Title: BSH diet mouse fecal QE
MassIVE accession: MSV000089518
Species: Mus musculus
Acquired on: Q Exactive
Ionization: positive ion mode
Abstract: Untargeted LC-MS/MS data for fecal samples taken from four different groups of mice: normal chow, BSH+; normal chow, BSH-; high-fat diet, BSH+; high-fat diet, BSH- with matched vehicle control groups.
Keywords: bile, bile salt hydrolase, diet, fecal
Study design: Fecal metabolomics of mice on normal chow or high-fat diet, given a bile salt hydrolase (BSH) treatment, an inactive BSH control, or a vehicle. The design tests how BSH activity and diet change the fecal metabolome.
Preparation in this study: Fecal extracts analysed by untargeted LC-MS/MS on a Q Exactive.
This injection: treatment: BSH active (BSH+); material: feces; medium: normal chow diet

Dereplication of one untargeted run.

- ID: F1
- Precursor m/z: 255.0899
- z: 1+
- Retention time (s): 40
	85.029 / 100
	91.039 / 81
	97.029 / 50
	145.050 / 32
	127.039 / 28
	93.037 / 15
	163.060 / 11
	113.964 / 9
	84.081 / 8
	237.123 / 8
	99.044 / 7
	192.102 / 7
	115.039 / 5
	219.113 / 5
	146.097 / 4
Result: Ion C9H19O6S+, likely [M+H]+ of C9H18O6S; structure open. (p = 0.93).
Assigned peaks: m/z 85.029 C4H5O2+; m/z 91.039 C3H7O3+; m/z 93.037 C3H9OS+; m/z 97.029 C5H5O2+; m/z 99.044 C5H7O2+; m/z 115.039 C5H7O3+; m/z 127.039 C6H7O3+; m/z 145.050 C6H9O4+; m/z 163.060 C6H11O5+

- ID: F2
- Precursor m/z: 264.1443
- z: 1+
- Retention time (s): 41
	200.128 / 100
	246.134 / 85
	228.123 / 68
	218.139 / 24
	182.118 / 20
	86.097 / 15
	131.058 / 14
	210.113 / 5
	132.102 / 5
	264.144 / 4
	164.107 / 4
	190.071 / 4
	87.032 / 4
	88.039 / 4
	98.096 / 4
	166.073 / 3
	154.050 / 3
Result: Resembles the [M+H]+ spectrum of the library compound (CC(C)CC(NC(C=O)C(O)C(O)C(O)CO)C(=O)O, m/z 294.1547); the precursor differs by -CH2O. That gives C11H21NO6 ([M+H]+). The scaffold is a hypothesis.
Assigned peaks: m/z 86.097 C5H12N+; m/z 88.039 C3H6NO2+; m/z 98.096 C6H12N+; m/z 132.102 C6H14NO2+; m/z 164.107 C10H14NO+; m/z 182.118 C10H16NO2+; m/z 190.071 C7H12NO5+; m/z 200.128 C10H18NO3+; m/z 210.113 C11H16NO3+; m/z 218.139 C10H20NO4+; m/z 228.123 C11H18NO4+; m/z 246.134 C11H20NO5+; m/z 264.144 C11H22NO6+ precursor

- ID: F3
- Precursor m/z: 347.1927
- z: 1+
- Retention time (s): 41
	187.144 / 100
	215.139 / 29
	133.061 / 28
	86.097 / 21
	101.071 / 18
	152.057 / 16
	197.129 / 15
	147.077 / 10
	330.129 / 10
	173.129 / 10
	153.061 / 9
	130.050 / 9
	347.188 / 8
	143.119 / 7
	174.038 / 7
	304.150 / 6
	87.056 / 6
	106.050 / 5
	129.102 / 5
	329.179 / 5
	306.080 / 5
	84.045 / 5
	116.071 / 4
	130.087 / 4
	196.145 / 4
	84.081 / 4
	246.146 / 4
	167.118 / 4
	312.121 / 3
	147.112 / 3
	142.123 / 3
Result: Ion C14H27N4O6+, likely [M+H]+ of C14H26N4O6; structure open. Likely class: Polypeptides. (p = 0.97).
Assigned peaks: m/z 84.045 C4H6NO+; m/z 86.097 C5H12N+; m/z 87.056 C3H7N2O+; m/z 101.071 C4H9N2O+; m/z 106.050 C3H8NO3+; m/z 116.071 C5H10NO2+; m/z 129.102 C6H13N2O+; m/z 130.050 C5H8NO3+; m/z 130.087 C6H12NO2+; m/z 133.061 C4H9N2O3+; m/z 143.119 C7H15N2O+; m/z 147.077 C5H11N2O3+; m/z 173.129 C8H17N2O2+; m/z 187.144 C9H19N2O2+; m/z 196.145 C10H18N3O+; m/z 197.129 C10H17N2O2+; m/z 215.139 C10H19N2O3+; m/z 304.150 C12H22N3O6+
Structure candidates for C14H26N4O6 [M+H]+, most likely first: Thr-Leu-Asn, CC(C)CC(NC(=O)C(N)C(C)O)C(=O)NC(CC(N)=O)C(=O)O: 0.12; Thr-Ile-Asn, CCC(C)C(NC(=O)C(N)C(C)O)C(=O)NC(CC(N)=O)C(=O)O: 0.03; other: 0.85

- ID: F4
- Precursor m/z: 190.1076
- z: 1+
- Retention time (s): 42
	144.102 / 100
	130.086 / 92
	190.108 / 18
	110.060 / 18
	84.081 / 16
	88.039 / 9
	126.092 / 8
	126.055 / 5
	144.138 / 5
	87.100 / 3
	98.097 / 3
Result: The ion is C8H16NO4+. Likely class: Carboxylic acids and derivatives. (p = 1.00).
Assigned peaks: m/z 84.081 C5H10N+; m/z 88.039 C3H6NO2+; m/z 110.060 C6H8NO+; m/z 126.055 C6H8NO2+; m/z 126.092 C7H12NO+; m/z 130.086 C6H12NO2+; m/z 144.102 C7H14NO2+; m/z 190.108 C8H16NO4+ precursor

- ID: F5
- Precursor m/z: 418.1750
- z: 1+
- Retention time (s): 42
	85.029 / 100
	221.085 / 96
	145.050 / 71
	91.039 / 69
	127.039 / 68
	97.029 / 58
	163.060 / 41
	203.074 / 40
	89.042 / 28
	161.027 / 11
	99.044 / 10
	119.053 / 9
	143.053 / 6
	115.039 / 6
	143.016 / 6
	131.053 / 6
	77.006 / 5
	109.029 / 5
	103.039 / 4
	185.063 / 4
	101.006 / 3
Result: Ion C15H32NO10S+, likely [M+NH4]+ of C15H28O10S; structure open. Likely class: Organooxygen compounds. (p = 0.96).
Assigned peaks: m/z 77.006 C2H5OS+; m/z 85.029 C4H5O2+; m/z 89.042 C4H9S+; m/z 91.039 C3H7O3+; m/z 97.029 C5H5O2+; m/z 99.044 C5H7O2+; m/z 103.039 C4H7O3+; m/z 109.029 C6H5O2+; m/z 115.039 C5H7O3+; m/z 119.053 C5H11OS+; m/z 127.039 C6H7O3+; m/z 131.053 C6H11OS+; m/z 143.016 C6H7O2S+; m/z 143.053 C7H11OS+; m/z 145.050 C6H9O4+; m/z 161.027 C6H9O3S+; m/z 163.060 C6H11O5+; m/z 203.074 C9H15O3S+; m/z 221.085 C9H17O4S+
Structure candidates for C15H28O10S [M+NH4]+, most likely first: CC(C)SC1OC(CO)C(O)C(O)C1OC1OC(CO)C(O)C(O)C1O: 0.10; CC(C)SC1OC(CO)C(OC2OC(CO)C(O)C(O)C2O)C(O)C1O (in silico): 0.04; other: 0.86

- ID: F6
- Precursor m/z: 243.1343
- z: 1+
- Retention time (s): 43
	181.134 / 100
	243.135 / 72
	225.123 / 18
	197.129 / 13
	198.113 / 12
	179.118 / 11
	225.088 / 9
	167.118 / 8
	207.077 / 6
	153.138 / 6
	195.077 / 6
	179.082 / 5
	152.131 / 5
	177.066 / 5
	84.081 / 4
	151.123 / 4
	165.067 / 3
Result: The ion is C11H19N2O4+. (p = 0.97).
Assigned peaks: m/z 153.138 C9H17N2+; m/z 167.118 C9H15N2O+; m/z 177.066 C9H9N2O2+; m/z 179.082 C9H11N2O2+; m/z 179.118 C10H15N2O+; m/z 181.134 C10H17N2O+; m/z 195.077 C9H11N2O3+; m/z 197.129 C10H17N2O2+; m/z 198.113 C10H16NO3+; m/z 225.123 C11H17N2O3+; m/z 243.135 C11H19N2O4+ precursor

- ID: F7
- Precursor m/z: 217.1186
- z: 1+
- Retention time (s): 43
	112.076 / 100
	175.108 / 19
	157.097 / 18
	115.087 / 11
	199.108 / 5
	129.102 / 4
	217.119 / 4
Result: Formula C9H16N2O4, ion [M+H]+. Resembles 2,5-Bis(acetylamino)pentanoic acid (CC(=O)NCCCC(NC(C)=O)C(=O)O) but not peak for peak; possibly an isomer.
Assigned peaks: m/z 112.076 C6H10NO+; m/z 115.087 C5H11N2O+; m/z 129.102 C6H13N2O+; m/z 157.097 C7H13N2O2+; m/z 175.108 C7H15N2O3+; m/z 199.108 C9H15N2O3+; m/z 217.119 C9H17N2O4+ precursor

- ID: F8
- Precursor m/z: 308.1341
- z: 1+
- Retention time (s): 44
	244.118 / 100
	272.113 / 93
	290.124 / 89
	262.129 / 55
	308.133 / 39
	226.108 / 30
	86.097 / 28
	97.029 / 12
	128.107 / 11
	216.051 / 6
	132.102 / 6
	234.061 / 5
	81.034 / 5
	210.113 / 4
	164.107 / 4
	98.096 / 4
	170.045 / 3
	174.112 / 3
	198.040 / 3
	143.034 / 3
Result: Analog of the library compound (CC(C)CC(NC(C=O)C(O)C(O)C(O)CO)C(=O)O); mass difference +13.9793, +O -H2. So [M+H]+ of C12H21NO8. Suggests CH2 oxidized to a carbonyl. Treat the relationship as a lead only.
Assigned peaks: m/z 86.097 C5H12N+; m/z 97.029 C5H5O2+; m/z 128.107 C7H14NO+; m/z 132.102 C6H14NO2+; m/z 164.107 C10H14NO+; m/z 174.112 C8H16NO3+; m/z 210.113 C11H16NO3+; m/z 226.108 C11H16NO4+; m/z 234.061 C8H12NO7+; m/z 244.118 C11H18NO5+; m/z 262.129 C11H20NO6+; m/z 272.113 C12H18NO6+; m/z 290.124 C12H20NO7+; m/z 308.133 C12H22NO8+ precursor

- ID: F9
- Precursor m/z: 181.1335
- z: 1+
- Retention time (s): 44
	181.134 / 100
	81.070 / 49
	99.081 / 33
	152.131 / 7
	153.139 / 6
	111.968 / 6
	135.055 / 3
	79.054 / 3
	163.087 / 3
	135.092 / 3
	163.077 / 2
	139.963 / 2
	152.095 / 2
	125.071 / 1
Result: The ion is C10H17N2O+. (p = 0.93).
Assigned peaks: m/z 79.054 C6H7+; m/z 81.070 C6H9+; m/z 99.081 C6H11O+; m/z 135.092 C8H11N2+; m/z 153.139 C9H17N2+; m/z 181.134 C10H17N2O+ precursor

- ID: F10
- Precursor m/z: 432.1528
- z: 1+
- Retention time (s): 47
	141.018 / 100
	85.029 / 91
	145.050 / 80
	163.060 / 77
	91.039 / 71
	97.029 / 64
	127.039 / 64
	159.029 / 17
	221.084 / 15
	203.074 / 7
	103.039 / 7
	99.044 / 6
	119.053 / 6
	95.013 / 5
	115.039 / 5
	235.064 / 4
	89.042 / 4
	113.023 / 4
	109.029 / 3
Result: Ion C15H30NO11S+, likely [M+NH4]+ of C15H26O11S; structure open. (p = 0.97).
Assigned peaks: m/z 85.029 C4H5O2+; m/z 91.039 C3H7O3+; m/z 95.013 C5H3O2+; m/z 97.029 C5H5O2+; m/z 99.044 C5H7O2+; m/z 103.039 C4H7O3+; m/z 115.039 C5H7O3+; m/z 119.053 C5H11OS+; m/z 127.039 C6H7O3+; m/z 141.018 C6H5O4+; m/z 145.050 C6H9O4+; m/z 159.029 C6H7O5+; m/z 163.060 C6H11O5+; m/z 203.074 C9H15O3S+; m/z 221.084 C9H17O4S+

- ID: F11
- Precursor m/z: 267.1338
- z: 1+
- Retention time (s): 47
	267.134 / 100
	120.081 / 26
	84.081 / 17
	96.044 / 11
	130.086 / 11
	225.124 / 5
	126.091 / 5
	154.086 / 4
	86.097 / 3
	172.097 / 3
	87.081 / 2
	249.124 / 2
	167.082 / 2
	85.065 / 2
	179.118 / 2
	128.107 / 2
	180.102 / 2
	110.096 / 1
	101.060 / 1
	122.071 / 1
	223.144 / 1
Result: Best ion formula, uncertain: C13H19N2O4+. Likely class: Carboxylic acids and derivatives. (p = 0.79).
Assigned peaks: m/z 84.081 C5H10N+; m/z 85.065 C5H9O+; m/z 86.097 C5H12N+; m/z 87.081 C5H11O+; m/z 96.044 C5H6NO+; m/z 101.060 C5H9O2+; m/z 110.096 C7H12N+; m/z 120.081 C8H10N+; m/z 126.091 C7H12NO+; m/z 128.107 C7H14NO+; m/z 130.086 C6H12NO2+; m/z 154.086 C8H12NO2+; m/z 167.082 C8H11N2O2+; m/z 172.097 C8H14NO3+; m/z 179.118 C10H15N2O+; m/z 180.102 C10H14NO2+; m/z 225.124 C11H17N2O3+; m/z 249.124 C13H17N2O3+; m/z 267.134 C13H19N2O4+ precursor

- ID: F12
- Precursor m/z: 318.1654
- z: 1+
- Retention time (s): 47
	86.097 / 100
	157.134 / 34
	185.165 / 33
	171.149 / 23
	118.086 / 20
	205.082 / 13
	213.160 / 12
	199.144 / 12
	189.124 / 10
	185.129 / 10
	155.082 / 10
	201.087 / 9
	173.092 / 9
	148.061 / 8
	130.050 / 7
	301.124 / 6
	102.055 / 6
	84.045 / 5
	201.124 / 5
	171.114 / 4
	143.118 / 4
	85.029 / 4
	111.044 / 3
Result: Ion C13H24N3O6+, likely [M+H]+ of C13H23N3O6; structure open. Likely class: Polypeptides. (p = 0.98).
Assigned peaks: m/z 84.045 C4H6NO+; m/z 86.097 C5H12N+; m/z 102.055 C4H8NO2+; m/z 118.086 C5H12NO2+; m/z 130.050 C5H8NO3+; m/z 143.118 C7H15N2O+; m/z 148.061 C5H10NO4+; m/z 155.082 C7H11N2O2+; m/z 157.134 C8H17N2O+; m/z 171.114 C8H15N2O2+; m/z 171.149 C9H19N2O+; m/z 173.092 C7H13N2O3+; m/z 185.129 C9H17N2O2+; m/z 185.165 C10H21N2O+; m/z 189.124 C8H17N2O3+; m/z 199.144 C10H19N2O2+; m/z 201.087 C8H13N2O4+; m/z 201.124 C9H17N2O3+; m/z 205.082 C7H13N2O5+; m/z 213.160 C11H21N2O2+

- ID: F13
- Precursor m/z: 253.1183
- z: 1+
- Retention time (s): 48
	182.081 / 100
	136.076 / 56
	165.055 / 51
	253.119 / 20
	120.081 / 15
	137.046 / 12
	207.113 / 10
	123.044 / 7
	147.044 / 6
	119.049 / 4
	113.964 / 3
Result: Ion C12H17N2O4+, likely [M+H]+ of C12H16N2O4; structure open. Likely class: Carboxylic acids and derivatives. (p = 0.99).
Assigned peaks: m/z 120.081 C8H10N+; m/z 123.044 C7H7O2+; m/z 136.076 C8H10NO+; m/z 147.044 C9H7O2+; m/z 165.055 C9H9O3+; m/z 182.081 C9H12NO3+; m/z 207.113 C11H15N2O2+; m/z 253.119 C12H17N2O4+ precursor
Structure candidates for C12H16N2O4 [M+H]+, most likely first: CC(N)C(=O)NC(Cc1ccc(O)cc1)C(=O)O: 0.50; CNCC(=O)NC(Cc1ccc(O)cc1)C(=O)O: 0.03; other: 0.47

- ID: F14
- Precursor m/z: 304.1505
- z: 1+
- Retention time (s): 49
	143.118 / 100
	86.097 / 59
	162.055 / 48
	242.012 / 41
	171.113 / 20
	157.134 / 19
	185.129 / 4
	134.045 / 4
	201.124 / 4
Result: Ion C12H22N3O6+, likely [M+H]+ of C12H21N3O6; structure open. (p = 0.91).
Assigned peaks: m/z 86.097 C5H12N+; m/z 134.045 C4H8NO4+; m/z 143.118 C7H15N2O+; m/z 157.134 C8H17N2O+; m/z 162.055 C9H8NO2+; m/z 171.113 C8H15N2O2+; m/z 185.129 C9H17N2O2+; m/z 201.124 C9H17N2O3+
Structure candidates for C12H21N3O6 [M+H]+, most likely first: Gly-Ile-Asp, CCC(C)C(NC(=O)CN)C(=O)NC(CC(=O)O)C(=O)O: 0.25; Gly-Leu-Asp, CC(C)CC(NC(=O)CN)C(=O)NC(CC(=O)O)C(=O)O: 0.08; other: 0.67

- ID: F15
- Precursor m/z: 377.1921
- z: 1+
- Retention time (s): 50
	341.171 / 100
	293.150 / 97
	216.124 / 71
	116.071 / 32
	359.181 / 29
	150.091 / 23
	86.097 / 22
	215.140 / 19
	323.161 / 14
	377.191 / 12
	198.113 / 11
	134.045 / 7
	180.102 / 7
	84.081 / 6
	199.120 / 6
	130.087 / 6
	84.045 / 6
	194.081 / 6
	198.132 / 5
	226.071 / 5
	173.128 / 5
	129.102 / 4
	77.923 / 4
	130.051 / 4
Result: Ion C16H29N2O8+, likely [M+H]+ of C16H28N2O8; structure open. (p = 0.89).
Assigned peaks: m/z 84.045 C4H6NO+; m/z 84.081 C5H10N+; m/z 86.097 C5H12N+; m/z 116.071 C5H10NO2+; m/z 129.102 C6H13N2O+; m/z 130.087 C6H12NO2+; m/z 134.045 C4H8NO4+; m/z 150.091 C9H12NO+; m/z 173.128 C8H17N2O2+; m/z 180.102 C10H14NO2+; m/z 194.081 C10H12NO3+; m/z 198.113 C10H16NO3+; m/z 215.140 C10H19N2O3+; m/z 216.124 C10H18NO4+; m/z 293.150 C15H21N2O4+; m/z 323.161 C16H23N2O5+; m/z 341.171 C16H25N2O6+; m/z 359.181 C16H27N2O7+; m/z 377.191 C16H29N2O8+ precursor
Structure candidates for C16H28N2O8 [M+H]+, most likely first: CC(C)C(NCC(=O)C(O)C(O)C(O)CO)C(=O)N1CCCC1C(=O)O (in silico): 0.09; CC(C)C(NCC1(O)OC(CO)C(O)C1O)C(=O)N1CCCC1C(=O)O (in silico): 0.05; other: 0.86

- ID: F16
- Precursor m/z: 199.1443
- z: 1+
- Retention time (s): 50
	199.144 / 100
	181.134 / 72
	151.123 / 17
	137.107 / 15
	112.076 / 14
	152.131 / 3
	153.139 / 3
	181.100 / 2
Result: The ion is C10H19N2O2+. (p = 0.98).
Assigned peaks: m/z 112.076 C6H10NO+; m/z 137.107 C8H13N2+; m/z 151.123 C9H15N2+; m/z 181.134 C10H17N2O+; m/z 199.144 C10H19N2O2+ precursor

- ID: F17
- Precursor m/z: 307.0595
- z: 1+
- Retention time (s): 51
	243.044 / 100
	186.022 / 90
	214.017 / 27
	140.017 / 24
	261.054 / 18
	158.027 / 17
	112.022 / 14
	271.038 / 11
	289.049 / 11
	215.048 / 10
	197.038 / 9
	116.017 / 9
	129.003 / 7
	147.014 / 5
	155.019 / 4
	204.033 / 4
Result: Ion C10H15N2O7S+, likely [M+H]+ of C10H14N2O7S; structure open. Likely class: Carboxylic acids and derivatives. (p = 0.96).
Assigned peaks: m/z 112.022 C5H6NS+; m/z 116.017 C4H6NOS+; m/z 129.003 CH5O7+; m/z 140.017 C6H6NOS+; m/z 155.019 C3H7O7+; m/z 158.027 C6H8NO2S+; m/z 186.022 C7H8NO3S+; m/z 197.038 C8H9N2O2S+; m/z 214.017 C8H8NO4S+; m/z 215.048 C8H11N2O3S+; m/z 243.044 C9H11N2O4S+; m/z 261.054 C9H13N2O5S+; m/z 271.038 C10H11N2O5S+; m/z 289.049 C10H13N2O6S+

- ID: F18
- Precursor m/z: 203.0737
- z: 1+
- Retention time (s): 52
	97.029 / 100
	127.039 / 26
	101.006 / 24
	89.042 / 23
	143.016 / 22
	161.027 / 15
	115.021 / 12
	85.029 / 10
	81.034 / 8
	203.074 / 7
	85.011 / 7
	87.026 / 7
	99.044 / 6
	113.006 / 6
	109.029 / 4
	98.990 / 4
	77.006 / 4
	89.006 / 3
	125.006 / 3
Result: Best ion formula, uncertain: C9H15O3S+. (p = 0.87).
Assigned peaks: m/z 81.034 C5H5O+; m/z 85.011 C4H5S+; m/z 85.029 C4H5O2+; m/z 87.026 C4H7S+; m/z 89.042 C4H9S+; m/z 97.029 C5H5O2+; m/z 99.044 C5H7O2+; m/z 101.006 C4H5OS+; m/z 109.029 C6H5O2+; m/z 113.006 C5H5OS+; m/z 115.021 C5H7OS+; m/z 127.039 C6H7O3+; m/z 143.016 C6H7O2S+; m/z 161.027 C6H9O3S+; m/z 203.074 C9H15O3S+ precursor
